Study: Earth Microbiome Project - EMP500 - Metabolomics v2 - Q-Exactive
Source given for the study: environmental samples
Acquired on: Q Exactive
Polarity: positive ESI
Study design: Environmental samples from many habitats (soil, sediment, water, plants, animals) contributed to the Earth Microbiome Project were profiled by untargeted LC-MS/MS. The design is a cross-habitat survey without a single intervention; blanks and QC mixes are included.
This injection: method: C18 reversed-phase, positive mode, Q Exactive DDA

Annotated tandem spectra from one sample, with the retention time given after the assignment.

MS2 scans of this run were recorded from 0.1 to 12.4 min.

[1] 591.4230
weak: 309.166 / 335.220 [C18H32NaO4+] / 547.434 [C32H60NaO5+ loss of CO2] / 573.325
medium: 251.125 [C12H20NaO4+] / 407.313 [C23H44NaO4+ loss of C10H16O3] / 451.302 [C24H44NaO6+ loss of C9H16O] / 529.421 [C32H58NaO4+ loss of CH2O3]
strong: 573.412 [C33H58NaO6+ loss of H2O] / 591.422 [C33H60NaO7+ (precursor)]
[2] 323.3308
medium: 97.101 [C7H13+] / 123.117 / 323.331 [C22H43O+ (precursor)]
strong: 57.070 [C4H9+] / 69.070 [C5H9+] / 71.086 [C5H11+] / 81.070 [C6H9+] / 85.101 [C6H13+] / 95.086 [C7H11+] / 109.101 [C8H13+]
[3] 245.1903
medium: 95.086 [C7H11+ loss of C10H14O] / 107.086 [C8H11+ loss of C9H14O] / 109.101 [C8H13+ loss of C9H12O] / 133.101 / 159.117 / 161.132 / 171.117 [C13H15+ loss of C4H10O] / 227.180 [C17H23+ loss of H2O]
strong: 121.101 / 245.190 [C17H25O+ (precursor)]
[4] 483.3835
medium: 109.101 [C8H13+] / 119.086 [C9H11+] / 121.101 / 123.117 / 135.117 / 189.164 [C14H21+]
strong: 81.070 [C6H9+] / 95.086 [C7H11+] / 191.179 [C14H23+] / 327.305 [C24H39+ loss of C8H12O3]
[5] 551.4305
medium: 69.070 [C5H9+] / 109.101 [C8H13+] / 121.101 / 125.096 [C8H13O+] / 157.086 [C8H13O3+] / 211.133 [C12H19O3+]
strong: 95.086 [C7H11+] / 107.085 [C8H11+] / 153.091 [C9H13O2+] / 171.102 [C9H15O3+]
[6] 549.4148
medium: 81.070 [C6H9+] / 121.101 / 125.096 [C8H13O+] / 157.086 [C8H13O3+] / 159.117
strong: 95.086 [C7H11+] / 107.086 [C8H11+] / 109.101 [C8H13+] / 153.091 [C9H13O2+] / 171.102 [C9H15O3+]
[7] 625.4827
weak: 107.086 [C8H11+] / 125.060 [C7H9O2+] / 145.101
medium: 57.070 [C4H9+] / 111.044 [C6H7O2+] / 135.117 / 163.112 [C11H15O+] / 231.102 [C14H15O3+] / 301.179 [C19H25O3+]
strong: 181.122 [C11H17O2+]
[8] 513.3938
strong: 81.070 [C6H9+] / 95.086 [C7H11+] / 107.086 [C8H11+] / 109.101 [C8H13+] / 119.086 [C9H11+] / 121.101 / 133.101 / 135.117 / 147.117 / 153.091 [C9H13O2+]

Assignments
1 (591.4230): Ion C33H60NaO7+, likely [M+Na]+ of C33H60O7; structure open. Retention 9.1 min.
Candidates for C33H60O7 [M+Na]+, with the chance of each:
  CCCC(C)C=C(C)C(O)C(C)C=CCCC(O)C(C)C(O)C(C)C(O)C(C)C1OC(C(C)C(=O)O)CCC1C (0.48)
  CCCCCCCCCCCCC(O)C1CCC(C(O)CCC(O)CCCCCC2CC(CC(C)=O)C(=O)O2)O1 (0.11)
  CCCC(O)C=C(C)C(C)C(C)C=CCCC(O)C(C)C(O)C(C)C(O)C(C)C1OC(C(C)C(=O)O)CCC1C (0.06)
  CCCCC=C(C)C(O)C(C)C=C(C)CCC(O)C(C)C(O)C(C)C(O)C(C)C1OC(C(C)C(=O)O)CCC1C (0.04)
  CCCCCCCCCCCCC(O)C1CCC(C(O)CCC(O)CCCCCC(O)CC2=CC(C)OC2=O)O1 (0.03)
  none of these (0.28)
2 (323.3308): Composition C22H43O+; not identified further. (p = 0.99). Retention 8.9 min.
3 (245.1903): Composition C17H25O+; not identified further. (p = 0.99). Retention 8.8 min.
4 (483.3835): Ion C32H51O3+, likely [M+H]+ of C32H50O3; structure open. Class: Prenol lipids. (p = 0.88). Retention 8.7 min.
5 (551.4305): Composition C33H59O6+; not identified further. Retention 9.1 min.
6 (549.4148): Tentative composition C33H57O6+. (p = 0.86). Retention 8.7 min.
7 (625.4827): Level 4: C40H65O5+. Retention 9.8 min.
8 (513.3938): Level 3: related to the [M+H]+ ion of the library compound, CC(=CCCC(C)C1CCC2(C)C3=CCC4C(C)(C)C(=O)CCC4(C)C3CCC12C)C(=O)O, with +C3H6O (+58.0419 Da). That gives C33H52O4 ([M+H]+). The scaffold is a hypothesis. Retention 8.7 min.
